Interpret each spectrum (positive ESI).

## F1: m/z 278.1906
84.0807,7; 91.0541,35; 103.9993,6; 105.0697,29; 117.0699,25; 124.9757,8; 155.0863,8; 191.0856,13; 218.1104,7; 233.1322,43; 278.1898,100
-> Ion formula C20H24N+; adduct and structure open. Class: Dibenzocycloheptenes. Retention 285 s.
Peak formulas, by exact mass: 278.1898: precursor; 233.1322: C18H17+ (C2H7N lost); 191.0856: C15H11+ (C5H13N lost); 155.0863: C12H11+; 117.0699: C9H9+; 105.0697: C8H9+; 91.0541: C7H7+; 84.0807: C5H10N+

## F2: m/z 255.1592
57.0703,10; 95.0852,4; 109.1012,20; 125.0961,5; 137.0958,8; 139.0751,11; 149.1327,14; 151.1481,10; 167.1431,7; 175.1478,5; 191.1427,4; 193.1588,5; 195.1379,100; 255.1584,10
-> C14H23O4+; most likely C14H22O4 as [M+H]+. No structure assigned. Retention 287 s.
Peak formulas, by exact mass: 255.1584: precursor; 195.1379: C12H19O2+ (C2H4O2 lost); 193.1588: C13H21O+ (CH2O3 lost); 191.1427: C13H19O+ (CH2O2 + H2O lost); 175.1478: C13H19+ (CH4O4 lost); 167.1431: C11H19O+ (C3H4O3 lost); 151.1481: C11H19+; 149.1327: C11H17+; 139.0751: C8H11O2+; 137.0958: C9H13O+; 125.0961: C8H13O+; 109.1012: C8H13+; 95.0852: C7H11+; 57.0703: C4H9+

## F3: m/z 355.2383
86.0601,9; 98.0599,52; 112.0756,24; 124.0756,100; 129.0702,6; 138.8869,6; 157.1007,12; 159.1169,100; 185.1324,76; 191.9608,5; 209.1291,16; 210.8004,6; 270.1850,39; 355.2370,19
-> Tentative composition C22H31N2O2+. Retention 293 s.
Peak formulas, by exact mass: 355.2370: precursor; 270.1850: C18H24NO+ (C4H7NO lost); 209.1291: C11H17N2O2+; 185.1324: C14H17+; 159.1169: C12H15+; 157.1007: C12H13+; 129.0702: C10H9+; 124.0756: C7H10NO+; 112.0756: C6H10NO+; 98.0599: C5H8NO+; 86.0601: C4H8NO+

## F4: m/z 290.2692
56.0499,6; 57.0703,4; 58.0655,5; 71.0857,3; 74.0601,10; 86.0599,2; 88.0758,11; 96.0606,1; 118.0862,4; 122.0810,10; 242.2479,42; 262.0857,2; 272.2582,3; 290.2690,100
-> C16H36NO3+; most likely C16H35NO3 as [M+H]+. No structure assigned. Class: Organonitrogen compounds. Retention 308 s.
Peak formulas, by exact mass: 290.2690: precursor; 272.2582: C16H34NO2+ (H2O lost); 242.2479: C15H32NO+ (CH4O2 lost); 122.0810: C4H12NO3+; 118.0862: C5H12NO2+; 88.0758: C4H10NO+; 86.0599: C4H8NO+; 74.0601: C3H8NO+; 71.0857: C5H11+; 58.0655: C3H8N+; 57.0703: C4H9+; 56.0499: C3H6N+
Chance of each structure for C16H35NO3 [M+H]+: N,N-bis(2-hydroxyethyl)dodecan-1-amine oxide, CCCCCCCCCCCC[N+]([O-])(CCO)CCO: 0.49; not listed: 0.51

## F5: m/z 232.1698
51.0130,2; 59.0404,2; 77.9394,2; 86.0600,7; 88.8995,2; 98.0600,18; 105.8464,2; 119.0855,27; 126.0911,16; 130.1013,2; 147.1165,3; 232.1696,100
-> C15H22NO+; most likely C15H21NO as [M+H]+. No structure assigned. Class: Benzene and substituted derivatives. Retention 310 s.
Peak formulas, by exact mass: 232.1696: precursor; 147.1165: C11H15+ (C4H7NO lost); 126.0911: C7H12NO+; 119.0855: C9H11+; 98.0600: C5H8NO+; 86.0600: C4H8NO+

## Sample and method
Source given for the study: environmental samples
Acquired on: Q Exactive
Method: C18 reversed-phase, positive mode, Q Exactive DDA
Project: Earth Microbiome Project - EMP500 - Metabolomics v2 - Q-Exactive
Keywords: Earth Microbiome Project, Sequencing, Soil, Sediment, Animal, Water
